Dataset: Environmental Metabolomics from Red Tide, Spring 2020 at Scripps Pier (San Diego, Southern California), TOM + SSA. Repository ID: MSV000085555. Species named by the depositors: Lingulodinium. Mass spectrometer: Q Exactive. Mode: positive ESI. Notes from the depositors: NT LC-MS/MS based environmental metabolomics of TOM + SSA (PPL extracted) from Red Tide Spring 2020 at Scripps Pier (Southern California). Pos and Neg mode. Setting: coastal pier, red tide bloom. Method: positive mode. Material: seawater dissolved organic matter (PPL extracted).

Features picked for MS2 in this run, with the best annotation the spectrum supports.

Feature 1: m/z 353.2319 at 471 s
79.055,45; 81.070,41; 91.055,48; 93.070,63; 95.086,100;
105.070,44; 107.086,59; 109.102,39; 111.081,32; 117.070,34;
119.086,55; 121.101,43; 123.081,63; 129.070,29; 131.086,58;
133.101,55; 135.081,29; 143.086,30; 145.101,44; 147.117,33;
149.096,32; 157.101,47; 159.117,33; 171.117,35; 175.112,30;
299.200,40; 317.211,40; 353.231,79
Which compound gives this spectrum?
Ion formula C20H33O5+; adduct and structure open. Confidence 1.00.
Annotated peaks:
79.055 = C6H7+
81.070 = C6H9+
91.055 = C7H7+
93.070 = C7H9+
95.086 = C7H11+
105.070 = C8H9+
107.086 = C8H11+
109.102 = C8H13+
111.081 = C7H11O+
117.070 = C9H9+
119.086 = C9H11+
121.101 = C9H13+
123.081 = C8H11O+
129.070 = C10H9+
131.086 = C10H11+
133.101 = C10H13+
135.081 = C9H11O+
143.086 = C11H11+
145.101 = C11H13+
147.117 = C11H15+
149.096 = C10H13O+
157.101 = C12H13+
159.117 = C12H15+
171.117 = C13H15+
175.112 = C12H15O+
299.200 = C20H27O2+
317.211 = C20H29O3+
353.231 = C20H33O5+ precursor

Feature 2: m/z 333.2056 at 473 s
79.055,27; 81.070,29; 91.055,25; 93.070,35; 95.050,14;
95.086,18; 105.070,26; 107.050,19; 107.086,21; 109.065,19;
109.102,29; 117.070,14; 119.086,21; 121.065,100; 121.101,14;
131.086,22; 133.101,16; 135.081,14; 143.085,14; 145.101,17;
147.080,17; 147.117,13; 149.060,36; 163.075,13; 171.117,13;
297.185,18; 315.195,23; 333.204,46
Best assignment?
Likely formula C20H28O4 ([M+H]+, ion C20H29O4+). Confidence 0.79.
Annotated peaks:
79.055 = C6H7+
81.070 = C6H9+
91.055 = C7H7+
93.070 = C7H9+
95.050 = C6H7O+
95.086 = C7H11+
105.070 = C8H9+
107.050 = C7H7O+
107.086 = C8H11+
109.065 = C7H9O+
109.102 = C8H13+
117.070 = C9H9+
119.086 = C9H11+
121.065 = C8H9O+
121.101 = C9H13+
131.086 = C10H11+
133.101 = C10H13+
135.081 = C9H11O+
143.085 = C11H11+
145.101 = C11H13+
147.080 = C10H11O+
147.117 = C11H15+
149.060 = C9H9O2+
163.075 = C10H11O2+
171.117 = C13H15+
297.185 = C20H25O2+
315.195 = C20H27O3+
333.204 = C20H29O4+ precursor

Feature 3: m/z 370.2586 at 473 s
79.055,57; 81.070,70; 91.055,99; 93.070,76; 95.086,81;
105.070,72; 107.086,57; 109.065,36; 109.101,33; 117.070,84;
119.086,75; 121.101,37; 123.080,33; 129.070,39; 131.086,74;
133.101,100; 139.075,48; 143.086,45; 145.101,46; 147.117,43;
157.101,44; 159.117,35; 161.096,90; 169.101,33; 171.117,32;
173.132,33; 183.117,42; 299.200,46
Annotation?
Level 3: related to the [M+NH4]+ ion of 7-hydroxy-1,4a-dimethyl-9-oxo-7-propan-2-yl-2,3,4,4b,5,6,10,10a-octahydrophenanthrene-1-carboxylic acid, CC(C)C1(O)C=C2C(=O)CC3C(C)(C(=O)O)CCCC3(C)C2CC1, with +H2O (+18.0106 Da). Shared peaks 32, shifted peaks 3. Ion formula C20H36NO5+. The formula is firmer than the structure.
Annotated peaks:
79.055 = C6H7+
81.070 = C6H9+
91.055 = C7H7+
93.070 = C7H9+
95.086 = C7H11+
105.070 = C8H9+
107.086 = C8H11+
109.065 = C7H9O+
109.101 = C8H13+
117.070 = C9H9+
119.086 = C9H11+
121.101 = C9H13+
123.080 = C8H11O+
129.070 = C10H9+
131.086 = C10H11+
133.101 = C10H13+
139.075 = C8H11O2+
143.086 = C11H11+
145.101 = C11H13+
147.117 = C11H15+
157.101 = C12H13+
159.117 = C12H15+
161.096 = C11H13O+
169.101 = C13H13+
171.117 = C13H15+
173.132 = C13H17+
183.117 = C14H15+

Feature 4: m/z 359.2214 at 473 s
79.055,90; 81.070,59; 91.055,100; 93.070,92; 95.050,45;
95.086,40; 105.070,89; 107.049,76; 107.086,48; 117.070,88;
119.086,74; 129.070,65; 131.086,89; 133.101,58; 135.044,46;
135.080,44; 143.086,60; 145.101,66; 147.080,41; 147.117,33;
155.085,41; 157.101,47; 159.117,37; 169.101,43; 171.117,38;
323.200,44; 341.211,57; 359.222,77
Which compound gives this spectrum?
Likely formula C22H30O4 ([M+H]+, ion C22H31O4+). Confidence 0.95.
Annotated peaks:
79.055 = C6H7+
81.070 = C6H9+
91.055 = C7H7+
93.070 = C7H9+
95.050 = C6H7O+
95.086 = C7H11+
105.070 = C8H9+
107.049 = C7H7O+
107.086 = C8H11+
117.070 = C9H9+
119.086 = C9H11+
129.070 = C10H9+
131.086 = C10H11+
133.101 = C10H13+
135.044 = C8H7O2+
135.080 = C9H11O+
143.086 = C11H11+
145.101 = C11H13+
147.080 = C10H11O+
147.117 = C11H15+
155.085 = C12H11+
157.101 = C12H13+
159.117 = C12H15+
169.101 = C13H13+
171.117 = C13H15+
323.200 = C22H27O2+
341.211 = C22H29O3+
359.222 = C22H31O4+ precursor
Ranked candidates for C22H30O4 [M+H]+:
Canrenoic acid, CC12CCC(=O)C=C1C=CC1C2CCC2(C)C1CCC2(O)CCC(=O)O 0.24
13-epi-13-J4-NeuroP, CCC1C(=O)C=CC1C=CC(O)CC=CCC=CCC=CCCC(=O)O 0.04
other 0.72

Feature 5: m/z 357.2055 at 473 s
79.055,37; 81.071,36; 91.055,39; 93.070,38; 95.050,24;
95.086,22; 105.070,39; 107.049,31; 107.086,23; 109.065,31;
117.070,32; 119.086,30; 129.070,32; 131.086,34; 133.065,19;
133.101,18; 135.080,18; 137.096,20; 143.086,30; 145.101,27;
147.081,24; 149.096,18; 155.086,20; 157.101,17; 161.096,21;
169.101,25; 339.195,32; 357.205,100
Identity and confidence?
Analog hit: Gestoden | C#CC1(O)C=CC2C3CC=C4CC(=O)CCC4C3CCC21CC | [M+H]+ | delta +46.0055 | +CH2O2. (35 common, 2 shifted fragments) That gives C22H28O4 ([M+H]+). The link is tentative.
Annotated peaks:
79.055 = C6H7+
81.071 = C6H9+
91.055 = C7H7+
93.070 = C7H9+
95.086 = C7H11+
105.070 = C8H9+
107.049 = C7H7O+
107.086 = C8H11+
109.065 = C7H9O+
117.070 = C9H9+
119.086 = C9H11+
129.070 = C10H9+
131.086 = C10H11+
133.065 = C9H9O+
133.101 = C10H13+
135.080 = C9H11O+
143.086 = C11H11+
145.101 = C11H13+
147.081 = C10H11O+
149.096 = C10H13O+
155.086 = C12H11+
157.101 = C12H13+
161.096 = C11H13O+
169.101 = C13H13+
357.205 = C22H29O4+ precursor

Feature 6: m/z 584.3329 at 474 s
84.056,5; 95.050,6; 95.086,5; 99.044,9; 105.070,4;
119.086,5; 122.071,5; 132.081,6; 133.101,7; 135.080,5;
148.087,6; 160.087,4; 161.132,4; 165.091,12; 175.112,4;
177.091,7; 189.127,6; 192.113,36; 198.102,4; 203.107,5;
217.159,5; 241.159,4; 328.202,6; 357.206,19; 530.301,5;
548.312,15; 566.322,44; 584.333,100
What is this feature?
Ion formula C32H46N3O7+; adduct and structure open. Confidence 0.93.
Annotated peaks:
84.056 = C3H6N3+
95.050 = C6H7O+
95.086 = C7H11+
99.044 = C5H7O2+
105.070 = C8H9+
119.086 = C9H11+
122.071 = C6H8N3+
132.081 = C9H10N+
133.101 = C10H13+
135.080 = C9H11O+
148.087 = C8H10N3+
160.087 = C9H10N3+
161.132 = C12H17+
165.091 = C10H13O2+
175.112 = C12H15O+
177.091 = C11H13O2+
189.127 = C13H17O+
192.113 = C10H14N3O+
198.102 = C12H12N3+
203.107 = C13H15O2+
217.159 = C15H21O+
241.159 = C17H21O+
328.202 = C19H26N3O2+
357.206 = C22H29O4+
530.301 = C32H40N3O4+
548.312 = C32H42N3O5+
566.322 = C32H44N3O6+
584.333 = C32H46N3O7+ precursor
Ranked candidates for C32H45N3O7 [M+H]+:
CCNC(CCC1=CCNC(N)=C1)COc1cc(C2CC(O)CC(CCc3ccc(O)c(OC)c3)O2)cc(OC)c1O 0.10
other 0.90

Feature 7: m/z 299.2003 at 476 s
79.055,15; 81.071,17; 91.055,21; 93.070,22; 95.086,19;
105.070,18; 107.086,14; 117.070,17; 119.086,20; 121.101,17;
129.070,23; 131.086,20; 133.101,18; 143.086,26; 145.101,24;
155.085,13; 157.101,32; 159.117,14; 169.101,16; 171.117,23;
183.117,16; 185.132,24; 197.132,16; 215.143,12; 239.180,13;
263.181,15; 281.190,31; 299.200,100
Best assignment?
Ion formula C20H27O2+; adduct and structure open. Confidence 1.00.
Annotated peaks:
79.055 = C6H7+
81.071 = C6H9+
91.055 = C7H7+
93.070 = C7H9+
95.086 = C7H11+
105.070 = C8H9+
107.086 = C8H11+
117.070 = C9H9+
119.086 = C9H11+
121.101 = C9H13+
129.070 = C10H9+
131.086 = C10H11+
133.101 = C10H13+
143.086 = C11H11+
145.101 = C11H13+
155.085 = C12H11+
157.101 = C12H13+
159.117 = C12H15+
169.101 = C13H13+
171.117 = C13H15+
183.117 = C14H15+
185.132 = C14H17+
197.132 = C15H17+
215.143 = C15H19O+
239.180 = C18H23+
281.190 = C20H25O+
299.200 = C20H27O2+ precursor

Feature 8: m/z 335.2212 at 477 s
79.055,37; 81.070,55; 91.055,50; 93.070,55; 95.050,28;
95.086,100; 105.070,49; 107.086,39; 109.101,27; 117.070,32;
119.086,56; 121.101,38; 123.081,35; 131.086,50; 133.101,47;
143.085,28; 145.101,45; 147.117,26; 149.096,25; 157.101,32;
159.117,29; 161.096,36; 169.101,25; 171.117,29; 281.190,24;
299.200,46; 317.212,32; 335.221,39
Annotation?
Ion formula C20H31O4+; adduct and structure open. Confidence 0.99.
Annotated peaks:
79.055 = C6H7+
81.070 = C6H9+
91.055 = C7H7+
93.070 = C7H9+
95.050 = C6H7O+
95.086 = C7H11+
105.070 = C8H9+
107.086 = C8H11+
109.101 = C8H13+
117.070 = C9H9+
119.086 = C9H11+
121.101 = C9H13+
123.081 = C8H11O+
131.086 = C10H11+
133.101 = C10H13+
143.085 = C11H11+
145.101 = C11H13+
147.117 = C11H15+
149.096 = C10H13O+
157.101 = C12H13+
159.117 = C12H15+
161.096 = C11H13O+
169.101 = C13H13+
171.117 = C13H15+
281.190 = C20H25O+
317.212 = C20H29O3+
335.221 = C20H31O4+ precursor

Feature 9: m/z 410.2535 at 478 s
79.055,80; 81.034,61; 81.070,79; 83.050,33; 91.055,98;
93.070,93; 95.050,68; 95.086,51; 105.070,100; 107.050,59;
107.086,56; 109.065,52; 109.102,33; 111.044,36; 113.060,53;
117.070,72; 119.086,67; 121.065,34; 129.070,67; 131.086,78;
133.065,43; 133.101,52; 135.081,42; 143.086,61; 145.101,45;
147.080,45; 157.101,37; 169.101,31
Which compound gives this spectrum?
Likely formula C22H32O6 ([M+NH4]+, ion C22H36NO6+). Confidence 0.98.
Annotated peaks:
79.055 = C6H7+
81.034 = C5H5O+
81.070 = C6H9+
83.050 = C5H7O+
91.055 = C7H7+
93.070 = C7H9+
95.050 = C6H7O+
95.086 = C7H11+
105.070 = C8H9+
107.050 = C7H7O+
107.086 = C8H11+
109.065 = C7H9O+
109.102 = C8H13+
111.044 = C6H7O2+
113.060 = C6H9O2+
117.070 = C9H9+
119.086 = C9H11+
121.065 = C8H9O+
129.070 = C10H9+
131.086 = C10H11+
133.065 = C9H9O+
133.101 = C10H13+
135.081 = C9H11O+
143.086 = C11H11+
145.101 = C11H13+
147.080 = C10H11O+
157.101 = C12H13+
169.101 = C13H13+
Ranked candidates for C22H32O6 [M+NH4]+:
10-hydroperoxy-h4-neuroprostane, CCC=CCC1C2CC(OO2)C1C=CC(CC=CCC=CCCC(=O)O)OO 0.09
11-Hydroperoxy-H4-neuroprostane, CCC=CCC=CCC=CCC(C=CC1C2CC(OO2)C1CCC(=O)O)OO 0.09
CCC=CCC=CCC(C=CC1C2CC(OO2)C1CC=CCCC(=O)O)OO 0.04
CCC=CCC=CCC=CC=CC1CC(C(CC=CCCC(=O)O)OO)OO1 0.03
other 0.75

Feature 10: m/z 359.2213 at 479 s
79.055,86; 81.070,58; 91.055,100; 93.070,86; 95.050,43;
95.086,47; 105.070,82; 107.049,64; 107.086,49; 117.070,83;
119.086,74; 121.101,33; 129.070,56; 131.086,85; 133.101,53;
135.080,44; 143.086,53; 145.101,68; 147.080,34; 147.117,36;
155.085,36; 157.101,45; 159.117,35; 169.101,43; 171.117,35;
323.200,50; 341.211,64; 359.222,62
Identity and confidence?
Likely formula C22H30O4 ([M+H]+, ion C22H31O4+). Confidence 0.94.
Annotated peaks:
79.055 = C6H7+
81.070 = C6H9+
91.055 = C7H7+
93.070 = C7H9+
95.050 = C6H7O+
95.086 = C7H11+
105.070 = C8H9+
107.049 = C7H7O+
107.086 = C8H11+
117.070 = C9H9+
119.086 = C9H11+
121.101 = C9H13+
129.070 = C10H9+
131.086 = C10H11+
133.101 = C10H13+
135.080 = C9H11O+
143.086 = C11H11+
145.101 = C11H13+
147.080 = C10H11O+
147.117 = C11H15+
155.085 = C12H11+
157.101 = C12H13+
159.117 = C12H15+
169.101 = C13H13+
171.117 = C13H15+
323.200 = C22H27O2+
341.211 = C22H29O3+
359.222 = C22H31O4+ precursor
Ranked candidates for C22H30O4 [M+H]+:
Canrenoic acid, CC12CCC(=O)C=C1C=CC1C2CCC2(C)C1CCC2(O)CCC(=O)O 0.24
13-epi-13-J4-NeuroP, CCC1C(=O)C=CC1C=CC(O)CC=CCC=CCC=CCCC(=O)O 0.04
other 0.72

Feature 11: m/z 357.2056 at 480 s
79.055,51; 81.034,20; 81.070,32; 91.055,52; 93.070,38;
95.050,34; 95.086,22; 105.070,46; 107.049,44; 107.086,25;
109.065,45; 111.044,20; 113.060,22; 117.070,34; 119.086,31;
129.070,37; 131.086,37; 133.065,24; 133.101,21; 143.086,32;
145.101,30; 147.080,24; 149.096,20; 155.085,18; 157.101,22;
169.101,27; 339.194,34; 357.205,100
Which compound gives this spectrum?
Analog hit: Gestoden | C#CC1(O)C=CC2C3CC=C4CC(=O)CCC4C3CCC21CC | [M+H]+ | delta +46.0055 | +CH2O2. (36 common, 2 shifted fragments) Formula C22H28O4, [M+H]+. The formula is firmer than the structure.
Annotated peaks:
79.055 = C6H7+
81.034 = C5H5O+
81.070 = C6H9+
91.055 = C7H7+
93.070 = C7H9+
95.086 = C7H11+
105.070 = C8H9+
107.049 = C7H7O+
107.086 = C8H11+
109.065 = C7H9O+
113.060 = C6H9O2+
117.070 = C9H9+
119.086 = C9H11+
129.070 = C10H9+
131.086 = C10H11+
133.065 = C9H9O+
133.101 = C10H13+
143.086 = C11H11+
145.101 = C11H13+
147.080 = C10H11O+
149.096 = C10H13O+
155.085 = C12H11+
157.101 = C12H13+
169.101 = C13H13+
357.205 = C22H29O4+ precursor

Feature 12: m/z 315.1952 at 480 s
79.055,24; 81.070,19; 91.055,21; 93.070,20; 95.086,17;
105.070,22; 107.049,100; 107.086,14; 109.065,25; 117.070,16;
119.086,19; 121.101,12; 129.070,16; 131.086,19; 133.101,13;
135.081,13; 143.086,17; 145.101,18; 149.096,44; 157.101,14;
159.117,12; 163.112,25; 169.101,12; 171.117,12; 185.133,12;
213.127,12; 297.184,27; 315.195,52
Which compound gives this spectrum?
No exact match. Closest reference: FA 20:5;O ([M+H-H2O]+ 301.2162), shifted by +13.9793 (+O -H2). (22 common, 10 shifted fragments) That gives C20H27O3+. The scaffold is a hypothesis.
Annotated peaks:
79.055 = C6H7+
81.070 = C6H9+
91.055 = C7H7+
93.070 = C7H9+
95.086 = C7H11+
105.070 = C8H9+
107.049 = C7H7O+
107.086 = C8H11+
109.065 = C7H9O+
117.070 = C9H9+
119.086 = C9H11+
121.101 = C9H13+
129.070 = C10H9+
131.086 = C10H11+
133.101 = C10H13+
135.081 = C9H11O+
143.086 = C11H11+
145.101 = C11H13+
149.096 = C10H13O+
157.101 = C12H13+
159.117 = C12H15+
163.112 = C11H15O+
169.101 = C13H13+
171.117 = C13H15+
185.133 = C14H17+
213.127 = C15H17O+
315.195 = C20H27O3+ precursor

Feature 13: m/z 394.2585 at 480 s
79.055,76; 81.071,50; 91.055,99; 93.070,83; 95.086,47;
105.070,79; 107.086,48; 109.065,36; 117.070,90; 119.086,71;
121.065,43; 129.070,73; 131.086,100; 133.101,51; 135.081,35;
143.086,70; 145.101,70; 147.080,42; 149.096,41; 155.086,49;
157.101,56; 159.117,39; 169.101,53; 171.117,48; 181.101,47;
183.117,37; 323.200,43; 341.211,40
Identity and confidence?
Level 3: related to the [M+NH4]+ ion of Iloprost, CC#CCC(C)C(O)C=CC1C(O)CC2CC(=CCCCC(=O)O)CC21, with +O (+15.9949 Da). 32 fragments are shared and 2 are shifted. So [M+NH4]+ of C22H32O5. Treat the relationship as a lead only.
Annotated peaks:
79.055 = C6H7+
81.071 = C6H9+
91.055 = C7H7+
93.070 = C7H9+
95.086 = C7H11+
105.070 = C8H9+
107.086 = C8H11+
109.065 = C7H9O+
117.070 = C9H9+
119.086 = C9H11+
121.065 = C8H9O+
129.070 = C10H9+
131.086 = C10H11+
133.101 = C10H13+
135.081 = C9H11O+
143.086 = C11H11+
145.101 = C11H13+
147.080 = C10H11O+
149.096 = C10H13O+
155.086 = C12H11+
157.101 = C12H13+
159.117 = C12H15+
169.101 = C13H13+
171.117 = C13H15+
181.101 = C14H13+
183.117 = C14H15+
323.200 = C22H27O2+
341.211 = C22H29O3+

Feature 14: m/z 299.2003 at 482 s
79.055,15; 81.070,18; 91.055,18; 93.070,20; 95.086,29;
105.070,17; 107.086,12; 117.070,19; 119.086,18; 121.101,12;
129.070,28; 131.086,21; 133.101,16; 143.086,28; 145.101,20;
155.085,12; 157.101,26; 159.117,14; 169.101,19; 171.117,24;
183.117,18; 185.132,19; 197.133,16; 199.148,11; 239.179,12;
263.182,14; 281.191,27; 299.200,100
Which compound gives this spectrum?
Ion formula C20H27O2+; adduct and structure open. Confidence 1.00.
Annotated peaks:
79.055 = C6H7+
81.070 = C6H9+
91.055 = C7H7+
93.070 = C7H9+
95.086 = C7H11+
105.070 = C8H9+
107.086 = C8H11+
117.070 = C9H9+
119.086 = C9H11+
121.101 = C9H13+
129.070 = C10H9+
131.086 = C10H11+
133.101 = C10H13+
143.086 = C11H11+
145.101 = C11H13+
155.085 = C12H11+
157.101 = C12H13+
159.117 = C12H15+
169.101 = C13H13+
171.117 = C13H15+
183.117 = C14H15+
185.132 = C14H17+
197.133 = C15H17+
199.148 = C15H19+
239.179 = C18H23+
281.191 = C20H25O+
299.200 = C20H27O2+ precursor

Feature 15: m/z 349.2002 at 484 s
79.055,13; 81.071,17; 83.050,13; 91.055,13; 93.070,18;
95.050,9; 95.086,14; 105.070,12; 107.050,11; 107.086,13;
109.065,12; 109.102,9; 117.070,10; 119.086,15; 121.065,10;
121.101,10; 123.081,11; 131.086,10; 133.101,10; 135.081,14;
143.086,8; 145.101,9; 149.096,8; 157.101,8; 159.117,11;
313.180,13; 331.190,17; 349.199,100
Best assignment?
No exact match. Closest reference: 4-Androsten-11beta-ol-3,17-dione, CC12CC(O)C3C(CCC4=CC(=O)CCC43C)C1CCC2=O ([M+H]+ 303.1955), shifted by +46.0055 (+CH2O2). (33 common, 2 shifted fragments) That gives C20H28O5 ([M+H]+). The link is tentative.
Annotated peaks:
79.055 = C6H7+
81.071 = C6H9+
83.050 = C5H7O+
91.055 = C7H7+
93.070 = C7H9+
95.050 = C6H7O+
95.086 = C7H11+
105.070 = C8H9+
107.050 = C7H7O+
107.086 = C8H11+
109.065 = C7H9O+
109.102 = C8H13+
117.070 = C9H9+
119.086 = C9H11+
121.065 = C8H9O+
121.101 = C9H13+
123.081 = C8H11O+
131.086 = C10H11+
133.101 = C10H13+
135.081 = C9H11O+
143.086 = C11H11+
145.101 = C11H13+
149.096 = C10H13O+
157.101 = C12H13+
159.117 = C12H15+
349.199 = C20H29O5+ precursor

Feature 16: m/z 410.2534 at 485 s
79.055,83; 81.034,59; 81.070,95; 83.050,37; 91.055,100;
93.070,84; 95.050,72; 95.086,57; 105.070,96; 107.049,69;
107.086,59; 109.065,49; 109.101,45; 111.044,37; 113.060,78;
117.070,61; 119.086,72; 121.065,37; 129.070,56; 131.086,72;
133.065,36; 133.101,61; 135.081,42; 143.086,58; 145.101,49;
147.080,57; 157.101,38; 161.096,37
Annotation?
Ion formula C22H36NO6+; adduct and structure open. Confidence 0.99.
Annotated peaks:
79.055 = C6H7+
81.034 = C5H5O+
81.070 = C6H9+
83.050 = C5H7O+
91.055 = C7H7+
93.070 = C7H9+
95.050 = C6H7O+
95.086 = C7H11+
105.070 = C8H9+
107.049 = C7H7O+
107.086 = C8H11+
109.065 = C7H9O+
109.101 = C8H13+
111.044 = C6H7O2+
113.060 = C6H9O2+
117.070 = C9H9+
119.086 = C9H11+
121.065 = C8H9O+
129.070 = C10H9+
131.086 = C10H11+
133.065 = C9H9O+
133.101 = C10H13+
135.081 = C9H11O+
143.086 = C11H11+
145.101 = C11H13+
147.080 = C10H11O+
157.101 = C12H13+
161.096 = C11H13O+

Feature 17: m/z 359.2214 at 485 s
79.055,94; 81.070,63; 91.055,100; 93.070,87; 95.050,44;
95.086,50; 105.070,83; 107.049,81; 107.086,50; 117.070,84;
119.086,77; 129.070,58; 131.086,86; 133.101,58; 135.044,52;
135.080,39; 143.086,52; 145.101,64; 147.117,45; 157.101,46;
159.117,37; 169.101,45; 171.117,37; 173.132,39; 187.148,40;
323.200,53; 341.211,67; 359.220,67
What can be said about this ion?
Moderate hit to Canrenoic acid, CC12CCC(=O)C=C1C=CC1C2CCC2(C)C1CCC2(O)CCC(=O)O; C22H30O4 as [M+H]+. The formula is firmer than the structure.
Annotated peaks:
79.055 = C6H7+
81.070 = C6H9+
91.055 = C7H7+
93.070 = C7H9+
95.050 = C6H7O+
95.086 = C7H11+
105.070 = C8H9+
107.049 = C7H7O+
107.086 = C8H11+
117.070 = C9H9+
119.086 = C9H11+
129.070 = C10H9+
131.086 = C10H11+
133.101 = C10H13+
135.080 = C9H11O+
143.086 = C11H11+
145.101 = C11H13+
147.117 = C11H15+
157.101 = C12H13+
159.117 = C12H15+
169.101 = C13H13+
171.117 = C13H15+
359.220 = C22H31O4+ precursor

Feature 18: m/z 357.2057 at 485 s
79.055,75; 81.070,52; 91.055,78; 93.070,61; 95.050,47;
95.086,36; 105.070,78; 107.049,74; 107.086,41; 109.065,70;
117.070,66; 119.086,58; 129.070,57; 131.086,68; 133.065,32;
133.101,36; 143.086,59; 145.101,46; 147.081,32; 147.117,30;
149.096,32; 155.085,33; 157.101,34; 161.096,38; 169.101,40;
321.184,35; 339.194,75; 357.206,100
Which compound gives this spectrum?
Ion formula C22H29O4+; adduct and structure open. Confidence 0.94.
Annotated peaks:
79.055 = C6H7+
81.070 = C6H9+
91.055 = C7H7+
93.070 = C7H9+
95.050 = C6H7O+
95.086 = C7H11+
105.070 = C8H9+
107.049 = C7H7O+
107.086 = C8H11+
109.065 = C7H9O+
117.070 = C9H9+
119.086 = C9H11+
129.070 = C10H9+
131.086 = C10H11+
133.065 = C9H9O+
133.101 = C10H13+
143.086 = C11H11+
145.101 = C11H13+
147.081 = C10H11O+
147.117 = C11H15+
149.096 = C10H13O+
155.085 = C12H11+
157.101 = C12H13+
161.096 = C11H13O+
169.101 = C13H13+
357.206 = C22H29O4+ precursor

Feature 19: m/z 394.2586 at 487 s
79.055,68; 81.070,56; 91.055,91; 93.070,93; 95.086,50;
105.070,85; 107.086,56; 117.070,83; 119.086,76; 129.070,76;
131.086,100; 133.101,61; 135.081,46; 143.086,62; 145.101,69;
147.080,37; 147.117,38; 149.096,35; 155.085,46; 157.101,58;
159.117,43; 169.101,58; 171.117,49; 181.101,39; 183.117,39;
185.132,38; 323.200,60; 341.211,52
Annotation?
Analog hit: Iloprost | CC#CCC(C)C(O)C=CC1C(O)CC2CC(=CCCCC(=O)O)CC21 | [M+NH4]+ | delta +15.9949 | +O. 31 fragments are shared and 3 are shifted. Ion C22H36NO5+, neutral C22H32O5. The link is tentative.
Annotated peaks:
79.055 = C6H7+
81.070 = C6H9+
91.055 = C7H7+
93.070 = C7H9+
95.086 = C7H11+
105.070 = C8H9+
107.086 = C8H11+
117.070 = C9H9+
119.086 = C9H11+
129.070 = C10H9+
131.086 = C10H11+
133.101 = C10H13+
135.081 = C9H11O+
143.086 = C11H11+
145.101 = C11H13+
147.080 = C10H11O+
147.117 = C11H15+
149.096 = C10H13O+
155.085 = C12H11+
157.101 = C12H13+
159.117 = C12H15+
169.101 = C13H13+
171.117 = C13H15+
181.101 = C14H13+
183.117 = C14H15+
185.132 = C14H17+
323.200 = C22H27O2+
341.211 = C22H29O3+

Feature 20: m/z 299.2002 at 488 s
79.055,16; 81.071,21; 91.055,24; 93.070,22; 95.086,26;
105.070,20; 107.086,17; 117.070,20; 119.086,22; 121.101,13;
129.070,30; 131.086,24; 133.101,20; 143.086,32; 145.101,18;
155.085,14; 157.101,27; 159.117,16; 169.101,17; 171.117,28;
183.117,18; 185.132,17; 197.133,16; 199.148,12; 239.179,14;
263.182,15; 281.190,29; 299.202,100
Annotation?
Ion formula C20H27O2+; adduct and structure open. Confidence 1.00.
Annotated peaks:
79.055 = C6H7+
81.071 = C6H9+
91.055 = C7H7+
93.070 = C7H9+
95.086 = C7H11+
105.070 = C8H9+
107.086 = C8H11+
117.070 = C9H9+
119.086 = C9H11+
121.101 = C9H13+
129.070 = C10H9+
131.086 = C10H11+
133.101 = C10H13+
143.086 = C11H11+
145.101 = C11H13+
155.085 = C12H11+
157.101 = C12H13+
159.117 = C12H15+
169.101 = C13H13+
171.117 = C13H15+
183.117 = C14H15+
185.132 = C14H17+
197.133 = C15H17+
199.148 = C15H19+
239.179 = C18H23+
281.190 = C20H25O+
299.202 = C20H27O2+ precursor

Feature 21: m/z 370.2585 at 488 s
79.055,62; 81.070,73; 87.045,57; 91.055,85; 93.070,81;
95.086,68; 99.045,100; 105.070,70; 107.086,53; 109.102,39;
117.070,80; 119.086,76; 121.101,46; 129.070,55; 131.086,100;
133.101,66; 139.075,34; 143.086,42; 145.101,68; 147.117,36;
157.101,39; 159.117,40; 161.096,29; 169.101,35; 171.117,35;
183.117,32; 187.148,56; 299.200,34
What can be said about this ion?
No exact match. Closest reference: a known compound, CC1CCC2(C)C(CC(O)C(O)C23CO3)C1(C)CCC1=CC(=O)OC1O ([M+NH4]+ 384.2381), shifted by -13.9793 (+H2 -O). 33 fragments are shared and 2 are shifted. So [M+NH4]+ of C20H32O5. Treat the relationship as a lead only.
Annotated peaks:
79.055 = C6H7+
81.070 = C6H9+
91.055 = C7H7+
93.070 = C7H9+
95.086 = C7H11+
105.070 = C8H9+
107.086 = C8H11+
109.102 = C8H13+
117.070 = C9H9+
119.086 = C9H11+
121.101 = C9H13+
131.086 = C10H11+
133.101 = C10H13+
143.086 = C11H11+
145.101 = C11H13+
147.117 = C11H15+
157.101 = C12H13+
159.117 = C12H15+
161.096 = C11H13O+
169.101 = C13H13+
171.117 = C13H15+
183.117 = C14H15+
187.148 = C14H19+

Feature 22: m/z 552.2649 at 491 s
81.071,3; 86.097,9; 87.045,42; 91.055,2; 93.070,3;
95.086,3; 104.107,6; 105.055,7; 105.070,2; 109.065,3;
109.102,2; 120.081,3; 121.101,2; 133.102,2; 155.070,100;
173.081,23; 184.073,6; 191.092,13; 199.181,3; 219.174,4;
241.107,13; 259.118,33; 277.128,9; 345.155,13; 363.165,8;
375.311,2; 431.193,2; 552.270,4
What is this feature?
Ion formula C24H42NO13+; adduct and structure open. Confidence 1.00.
Annotated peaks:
87.045 = C4H7O2+
105.055 = C4H9O3+
155.070 = C8H11O3+
173.081 = C8H13O4+
191.092 = C8H15O5+
241.107 = C12H17O5+
259.118 = C12H19O6+
277.128 = C12H21O7+
345.155 = C16H25O8+
363.165 = C16H27O9+
552.270 = C24H42NO13+ precursor
